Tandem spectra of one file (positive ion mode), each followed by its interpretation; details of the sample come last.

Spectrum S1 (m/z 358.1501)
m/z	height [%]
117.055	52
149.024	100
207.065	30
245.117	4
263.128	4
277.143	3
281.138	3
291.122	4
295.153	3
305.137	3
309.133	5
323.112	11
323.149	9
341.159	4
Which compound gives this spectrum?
Ion C16H24NO8+, likely [M+NH4]+ of C16H20O8; structure open. Class: Benzene and substituted derivatives. Estimated probability 0.97. It comes off at 6.4 min.
Assigned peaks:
- 117.055: C5H9O3+
- 149.024: C8H5O3+
- 207.065: C11H11O4+ (C5H13NO4 lost)
- 245.117: C15H17O3+ (CH7NO5 lost)
- 323.112: C16H19O7+ (H2O + NH3 lost)

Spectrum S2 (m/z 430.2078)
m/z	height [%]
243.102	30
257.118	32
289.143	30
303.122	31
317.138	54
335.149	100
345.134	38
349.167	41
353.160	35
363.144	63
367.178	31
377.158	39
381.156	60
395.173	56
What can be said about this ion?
Ion C20H32NO9+, likely [M+NH4]+ of C20H28O9; structure open. Estimated probability 0.96. It comes off at 6.3 min.
Assigned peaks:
- 289.143: C17H21O4+ (C3H11NO5 lost)
- 303.122: C17H19O5+ (C3H13NO4 lost)
- 317.138: C18H21O5+ (C2H11NO4 lost)
- 335.149: C18H23O6+ (C2H9NO3 lost)
- 345.134: C19H21O6+ (CH11NO3 lost)
- 353.160: C18H25O7+ (C2H7NO2 lost)
- 363.144: C19H23O7+ (CH9NO2 lost)
- 381.156: C19H25O8+ (CH7NO lost)

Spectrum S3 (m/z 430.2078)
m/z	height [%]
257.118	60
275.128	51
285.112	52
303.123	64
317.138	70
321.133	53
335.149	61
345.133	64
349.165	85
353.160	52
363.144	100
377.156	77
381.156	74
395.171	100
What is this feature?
The ion is C20H32NO9+. Estimated probability 1.00. It comes off at 6.4 min.
Assigned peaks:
- 285.112: C17H17O4+ (C3H15NO5 lost)
- 303.123: C17H19O5+ (C3H13NO4 lost)
- 317.138: C18H21O5+ (C2H11NO4 lost)
- 321.133: C17H21O6+ (C3H11NO3 lost)
- 335.149: C18H23O6+ (C2H9NO3 lost)
- 345.133: C19H21O6+ (CH11NO3 lost)
- 349.165: C19H25O6+ (CH7NO3 lost)
- 353.160: C18H25O7+ (C2H7NO2 lost)
- 363.144: C19H23O7+ (CH9NO2 lost)
- 381.156: C19H25O8+ (CH7NO lost)
- 395.171: C20H27O8+ (H2O + NH3 lost)

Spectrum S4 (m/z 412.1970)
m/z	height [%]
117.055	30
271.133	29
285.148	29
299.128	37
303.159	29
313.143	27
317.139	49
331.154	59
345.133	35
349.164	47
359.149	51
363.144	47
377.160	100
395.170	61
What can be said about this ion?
Ion C20H30NO8+, likely [M+NH4]+ of C20H26O8; structure open. Estimated probability 0.95. It comes off at 6.4 min.
Assigned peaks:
- 117.055: C5H9O3+
- 271.133: C17H19O3+ (C3H11NO5 lost)
- 285.148: C18H21O3+ (C2H9NO5 lost)
- 299.128: C18H19O4+ (C2H11NO4 lost)
- 303.159: C18H23O4+ (C2H7NO4 lost)
- 313.143: C19H21O4+ (CH9NO4 lost)
- 317.139: C18H21O5+ (C2H9NO3 lost)
- 331.154: C19H23O5+ (CH7NO3 lost)
- 345.133: C19H21O6+ (CH9NO2 lost)
- 349.164: C19H25O6+ (CH5NO2 lost)
- 359.149: C20H23O6+ (2 H2O + NH3 lost)
- 363.144: C19H23O7+ (CH7NO lost)
- 377.160: C20H25O7+ (H2O + NH3 lost)
- 395.170: C20H27O8+ (NH3 lost)

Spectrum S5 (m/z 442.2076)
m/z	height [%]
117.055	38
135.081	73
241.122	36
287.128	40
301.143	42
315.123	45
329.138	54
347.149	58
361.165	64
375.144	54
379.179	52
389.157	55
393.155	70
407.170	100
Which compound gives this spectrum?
The ion is C21H32NO9+. Estimated probability 1.00. It comes off at 6.4 min.
Assigned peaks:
- 117.055: C5H9O3+
- 135.081: C9H11O+
- 241.122: C16H17O2+
- 301.143: C18H21O4+ (C3H11NO5 lost)
- 315.123: C18H19O5+ (C3H13NO4 lost)
- 329.138: C19H21O5+ (C2H11NO4 lost)
- 347.149: C19H23O6+ (C2H9NO3 lost)
- 361.165: C20H25O6+ (CH7NO3 lost)
- 375.144: C20H23O7+ (CH9NO2 lost)
- 393.155: C20H25O8+ (CH7NO lost)
- 407.170: C21H27O8+ (H2O + NH3 lost)

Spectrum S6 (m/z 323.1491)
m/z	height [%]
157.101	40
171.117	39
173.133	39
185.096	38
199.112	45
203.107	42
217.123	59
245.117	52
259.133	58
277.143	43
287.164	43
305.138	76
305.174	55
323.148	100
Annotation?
The ion is C17H23O6+. Estimated probability 1.00. It comes off at 6.3 min.
Assigned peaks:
- 157.101: C12H13+ (C5H10O6 lost)
- 171.117: C13H15+ (C4H8O6 lost)
- 173.133: C13H17+ (C4H6O6 lost)
- 185.096: C13H13O+ (C4H10O5 lost)
- 199.112: C14H15O+ (C3H8O5 lost)
- 203.107: C13H15O2+ (C4H8O4 lost)
- 217.123: C14H17O2+ (C3H6O4 lost)
- 245.117: C15H17O3+ (C2H6O3 lost)
- 259.133: C16H19O3+ (CH2O2 + H2O lost)
- 277.143: C16H21O4+ (CH2O2 lost)
- 305.138: C17H21O5+ (H2O lost)
- 323.148: C17H23O6+ precursor

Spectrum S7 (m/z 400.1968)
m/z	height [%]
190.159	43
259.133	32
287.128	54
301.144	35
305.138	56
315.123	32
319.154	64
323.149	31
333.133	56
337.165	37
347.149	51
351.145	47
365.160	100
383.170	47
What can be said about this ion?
The ion is C19H30NO8+. Estimated probability 1.00. It comes off at 6.3 min.
Assigned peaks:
- 190.159: C13H20N+
- 259.133: C16H19O3+ (C3H11NO5 lost)
- 287.128: C17H19O4+ (C2H11NO4 lost)
- 301.144: C18H21O4+ (CH9NO4 lost)
- 305.138: C17H21O5+ (C2H9NO3 lost)
- 315.123: C18H19O5+ (CH11NO3 lost)
- 319.154: C18H23O5+ (CH7NO3 lost)
- 323.149: C17H23O6+ (C2H7NO2 lost)
- 333.133: C18H21O6+ (CH9NO2 lost)
- 337.165: C18H25O6+ (CH5NO2 lost)
- 347.149: C19H23O6+ (2 H2O + NH3 lost)
- 351.145: C18H23O7+ (CH7NO lost)
- 365.160: C19H25O7+ (H2O + NH3 lost)
- 383.170: C19H27O8+ (NH3 lost)

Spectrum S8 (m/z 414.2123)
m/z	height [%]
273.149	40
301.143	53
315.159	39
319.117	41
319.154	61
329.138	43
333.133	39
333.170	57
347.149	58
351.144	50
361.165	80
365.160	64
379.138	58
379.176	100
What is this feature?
Ion C20H32NO8+, likely [M+NH4]+ of C20H28O8; structure open. Estimated probability 0.98. It comes off at 6.3 min.
Assigned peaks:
- 273.149: C17H21O3+ (C3H11NO5 lost)
- 301.143: C18H21O4+ (C2H11NO4 lost)
- 315.159: C19H23O4+ (CH9NO4 lost)
- 319.117: C17H19O6+ (C3H13NO2 lost)
- 319.154: C18H23O5+ (C2H9NO3 lost)
- 329.138: C19H21O5+ (CH11NO3 lost)
- 333.133: C18H21O6+ (C2H11NO2 lost)
- 333.170: C19H25O5+ (CH7NO3 lost)
- 347.149: C19H23O6+ (CH9NO2 lost)
- 351.144: C18H23O7+ (C2H9NO lost)
- 361.165: C20H25O6+ (2 H2O + NH3 lost)
- 365.160: C19H25O7+ (CH7NO lost)
- 379.176: C20H27O7+ (H2O + NH3 lost)

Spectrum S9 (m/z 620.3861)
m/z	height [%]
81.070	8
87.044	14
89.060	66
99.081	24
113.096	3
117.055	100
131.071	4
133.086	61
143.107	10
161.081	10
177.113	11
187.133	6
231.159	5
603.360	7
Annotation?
Ion C27H58NO14+, likely [M+NH4]+ of C27H54O14; structure open. Estimated probability 0.99. It comes off at 6.1 min.
Assigned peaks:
- 81.070: C6H9+
- 87.044: C4H7O2+
- 89.060: C4H9O2+
- 99.081: C6H11O+
- 117.055: C5H9O3+
- 131.071: C6H11O3+
- 133.086: C6H13O3+
- 143.107: C8H15O2+
- 161.081: C7H13O4+
- 177.113: C8H17O4+
- 187.133: C10H19O3+
- 231.159: C12H23O4+
- 603.360: C27H55O14+ (NH3 lost)

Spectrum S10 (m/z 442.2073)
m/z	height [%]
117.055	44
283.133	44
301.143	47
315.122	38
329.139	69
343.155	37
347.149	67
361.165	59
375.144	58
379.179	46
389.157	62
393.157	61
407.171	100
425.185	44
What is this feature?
Ion C21H32NO9+, likely [M+NH4]+ of C21H28O9; structure open. Estimated probability 0.94. It comes off at 6.2 min.
Assigned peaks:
- 117.055: C5H9O3+
- 283.133: C18H19O3+ (C3H13NO6 lost)
- 301.143: C18H21O4+ (C3H11NO5 lost)
- 315.122: C18H19O5+ (C3H13NO4 lost)
- 329.139: C19H21O5+ (C2H11NO4 lost)
- 343.155: C20H23O5+ (CH9NO4 lost)
- 347.149: C19H23O6+ (C2H9NO3 lost)
- 361.165: C20H25O6+ (CH7NO3 lost)
- 375.144: C20H23O7+ (CH9NO2 lost)
- 407.171: C21H27O8+ (H2O + NH3 lost)

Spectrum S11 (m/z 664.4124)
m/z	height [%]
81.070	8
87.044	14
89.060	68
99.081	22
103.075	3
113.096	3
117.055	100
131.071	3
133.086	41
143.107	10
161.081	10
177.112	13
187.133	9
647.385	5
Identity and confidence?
Ion C29H62NO15+, likely [M+NH4]+ of C29H58O15; structure open. Estimated probability 0.91. It comes off at 6.3 min.
Assigned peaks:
- 81.070: C6H9+
- 87.044: C4H7O2+
- 89.060: C4H9O2+
- 99.081: C6H11O+
- 117.055: C5H9O3+
- 133.086: C6H13O3+
- 143.107: C8H15O2+
- 161.081: C7H13O4+
- 177.112: C8H17O4+
- 187.133: C10H19O3+
- 647.385: C29H59O15+ (NH3 lost)

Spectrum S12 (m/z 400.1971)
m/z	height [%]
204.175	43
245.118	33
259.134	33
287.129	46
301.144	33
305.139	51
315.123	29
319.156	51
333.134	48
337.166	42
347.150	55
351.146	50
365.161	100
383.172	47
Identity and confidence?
The ion is C19H30NO8+. Estimated probability 1.00. It comes off at 6.2 min.
Assigned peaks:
- 204.175: C14H22N+ (C5H8O8 lost)
- 259.134: C16H19O3+ (C3H11NO5 lost)
- 287.129: C17H19O4+ (C2H11NO4 lost)
- 301.144: C18H21O4+ (CH9NO4 lost)
- 305.139: C17H21O5+ (C2H9NO3 lost)
- 315.123: C18H19O5+ (CH11NO3 lost)
- 333.134: C18H21O6+ (CH9NO2 lost)
- 337.166: C18H25O6+ (CH5NO2 lost)
- 347.150: C19H23O6+ (2 H2O + NH3 lost)
- 365.161: C19H25O7+ (H2O + NH3 lost)
- 383.172: C19H27O8+ (NH3 lost)

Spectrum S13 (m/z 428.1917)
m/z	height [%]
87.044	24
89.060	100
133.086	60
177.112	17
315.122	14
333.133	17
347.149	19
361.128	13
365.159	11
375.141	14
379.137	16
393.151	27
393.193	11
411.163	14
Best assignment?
Ion C20H30NO9+, likely [M+NH4]+ of C20H26O9; structure open. Estimated probability 0.96. It comes off at 6.0 min.
Assigned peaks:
- 87.044: C4H7O2+
- 89.060: C4H9O2+
- 133.086: C6H13O3+
- 177.112: C8H17O4+
- 315.122: C18H19O5+ (C2H11NO4 lost)
- 333.133: C18H21O6+ (C2H9NO3 lost)
- 347.149: C19H23O6+ (CH7NO3 lost)
- 361.128: C19H21O7+ (CH9NO2 lost)
- 365.159: C19H25O7+ (CH5NO2 lost)

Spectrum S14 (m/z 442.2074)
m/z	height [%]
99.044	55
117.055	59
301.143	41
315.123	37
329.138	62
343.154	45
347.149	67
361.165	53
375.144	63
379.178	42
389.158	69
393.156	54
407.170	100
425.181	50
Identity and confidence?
Ion C21H32NO9+, likely [M+NH4]+ of C21H28O9; structure open. Estimated probability 0.94. It comes off at 6.3 min.
Assigned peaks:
- 99.044: C5H7O2+
- 117.055: C5H9O3+
- 301.143: C18H21O4+ (C3H11NO5 lost)
- 315.123: C18H19O5+ (C3H13NO4 lost)
- 329.138: C19H21O5+ (C2H11NO4 lost)
- 343.154: C20H23O5+ (CH9NO4 lost)
- 347.149: C19H23O6+ (C2H9NO3 lost)
- 361.165: C20H25O6+ (CH7NO3 lost)
- 375.144: C20H23O7+ (CH9NO2 lost)
- 393.156: C20H25O8+ (CH7NO lost)
- 407.170: C21H27O8+ (H2O + NH3 lost)
- 425.181: C21H29O9+ (NH3 lost)

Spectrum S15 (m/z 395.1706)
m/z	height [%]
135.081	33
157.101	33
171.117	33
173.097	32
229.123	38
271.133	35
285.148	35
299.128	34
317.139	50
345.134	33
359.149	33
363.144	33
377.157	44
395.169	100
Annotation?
Ion C20H27O8+, likely [M+H]+ of C20H26O8; structure open. Estimated probability 0.95. It comes off at 6.3 min.
Assigned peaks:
- 135.081: C9H11O+
- 157.101: C12H13+
- 171.117: C13H15+
- 173.097: C12H13O+
- 229.123: C15H17O2+ (C5H10O6 lost)
- 271.133: C17H19O3+ (C3H8O5 lost)
- 285.148: C18H21O3+ (C2H6O5 lost)
- 299.128: C18H19O4+ (C2H8O4 lost)
- 317.139: C18H21O5+ (C2H6O3 lost)
- 345.134: C19H21O6+ (CH6O2 lost)
- 359.149: C20H23O6+ (2 H2O lost)
- 363.144: C19H23O7+ (CH4O lost)
- 395.169: C20H27O8+ precursor

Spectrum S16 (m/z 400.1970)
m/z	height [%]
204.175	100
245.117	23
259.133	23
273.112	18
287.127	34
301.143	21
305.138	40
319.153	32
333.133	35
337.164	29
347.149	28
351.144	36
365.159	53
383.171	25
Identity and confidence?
The ion is C19H30NO8+. Estimated probability 1.00. It comes off at 6.4 min.
Assigned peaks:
- 204.175: C14H22N+ (C5H8O8 lost)
- 259.133: C16H19O3+ (C3H11NO5 lost)
- 273.112: C16H17O4+ (C3H13NO4 lost)
- 287.127: C17H19O4+ (C2H11NO4 lost)
- 301.143: C18H21O4+ (CH9NO4 lost)
- 305.138: C17H21O5+ (C2H9NO3 lost)
- 319.153: C18H23O5+ (CH7NO3 lost)
- 333.133: C18H21O6+ (CH9NO2 lost)
- 337.164: C18H25O6+ (CH5NO2 lost)
- 347.149: C19H23O6+ (2 H2O + NH3 lost)
- 351.144: C18H23O7+ (CH7NO lost)
- 365.159: C19H25O7+ (H2O + NH3 lost)
- 383.171: C19H27O8+ (NH3 lost)

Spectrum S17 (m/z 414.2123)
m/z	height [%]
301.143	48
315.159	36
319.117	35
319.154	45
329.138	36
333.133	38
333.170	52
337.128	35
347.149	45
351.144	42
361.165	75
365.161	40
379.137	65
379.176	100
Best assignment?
Ion C20H32NO8+, likely [M+NH4]+ of C20H28O8; structure open. Estimated probability 0.98. It comes off at 6.2 min.
Assigned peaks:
- 301.143: C18H21O4+ (C2H11NO4 lost)
- 315.159: C19H23O4+ (CH9NO4 lost)
- 319.117: C17H19O6+ (C3H13NO2 lost)
- 319.154: C18H23O5+ (C2H9NO3 lost)
- 329.138: C19H21O5+ (CH11NO3 lost)
- 333.133: C18H21O6+ (C2H11NO2 lost)
- 333.170: C19H25O5+ (CH7NO3 lost)
- 337.128: C17H21O7+ (C3H11NO lost)
- 347.149: C19H23O6+ (CH9NO2 lost)
- 351.144: C18H23O7+ (C2H9NO lost)
- 361.165: C20H25O6+ (2 H2O + NH3 lost)
- 379.176: C20H27O7+ (H2O + NH3 lost)

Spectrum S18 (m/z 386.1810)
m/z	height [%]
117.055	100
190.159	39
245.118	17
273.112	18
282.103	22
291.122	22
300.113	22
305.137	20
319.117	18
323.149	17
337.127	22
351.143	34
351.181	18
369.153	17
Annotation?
The ion is C18H28NO8+. Estimated probability 0.96. It comes off at 6.2 min.
Assigned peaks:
- 117.055: C5H9O3+
- 190.159: C13H20N+ (C5H8O8 lost)
- 245.118: C15H17O3+ (C3H11NO5 lost)
- 273.112: C16H17O4+ (C2H11NO4 lost)
- 323.149: C17H23O6+ (CH5NO2 lost)
- 337.127: C17H21O7+ (CH7NO lost)
- 351.143: C18H23O7+ (H2O + NH3 lost)
- 369.153: C18H25O8+ (NH3 lost)

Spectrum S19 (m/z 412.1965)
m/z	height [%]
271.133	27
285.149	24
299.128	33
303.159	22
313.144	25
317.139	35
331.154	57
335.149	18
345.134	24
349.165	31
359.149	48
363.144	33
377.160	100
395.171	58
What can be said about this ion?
Ion C20H30NO8+, likely [M+NH4]+ of C20H26O8; structure open. Estimated probability 0.95. It comes off at 6.1 min.
Assigned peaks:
- 271.133: C17H19O3+ (C3H11NO5 lost)
- 285.149: C18H21O3+ (C2H9NO5 lost)
- 299.128: C18H19O4+ (C2H11NO4 lost)
- 303.159: C18H23O4+ (C2H7NO4 lost)
- 313.144: C19H21O4+ (CH9NO4 lost)
- 317.139: C18H21O5+ (C2H9NO3 lost)
- 331.154: C19H23O5+ (CH7NO3 lost)
- 335.149: C18H23O6+ (C2H7NO2 lost)
- 345.134: C19H21O6+ (CH9NO2 lost)
- 349.165: C19H25O6+ (CH5NO2 lost)
- 359.149: C20H23O6+ (2 H2O + NH3 lost)
- 363.144: C19H23O7+ (CH7NO lost)
- 377.160: C20H25O7+ (H2O + NH3 lost)
- 395.171: C20H27O8+ (NH3 lost)

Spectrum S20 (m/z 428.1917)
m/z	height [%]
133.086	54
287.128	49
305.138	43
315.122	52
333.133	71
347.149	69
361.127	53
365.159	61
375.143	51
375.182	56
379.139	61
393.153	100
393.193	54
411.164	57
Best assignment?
Ion C20H30NO9+, likely [M+NH4]+ of C20H26O9; structure open. Estimated probability 0.99. It comes off at 6.2 min.
Assigned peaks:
- 133.086: C6H13O3+
- 287.128: C17H19O4+ (C3H11NO5 lost)
- 305.138: C17H21O5+ (C3H9NO4 lost)
- 315.122: C18H19O5+ (C2H11NO4 lost)
- 333.133: C18H21O6+ (C2H9NO3 lost)
- 347.149: C19H23O6+ (CH7NO3 lost)
- 361.127: C19H21O7+ (CH9NO2 lost)
- 365.159: C19H25O7+ (CH5NO2 lost)
- 375.143: C20H23O7+ (2 H2O + NH3 lost)
- 379.139: C19H23O8+ (CH7NO lost)
- 393.153: C20H25O8+ (H2O + NH3 lost)
- 411.164: C20H27O9+ (NH3 lost)

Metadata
Organism listed for the study: Coral reef
Study design: Exudates released by coral reef primary producers (two corals and three algal types) from Mo'orea were profiled by untargeted LC-MS/MS in incubation experiments. The design compares producer incubations with control seawater aquaria, in day and night incubations.
This injection: setting: coral reef, Mo'orea (mesocosm incubation); material: seawater exudate (dissolved organic matter)
Title: IIN - Coral Reef Metabolites Moorea
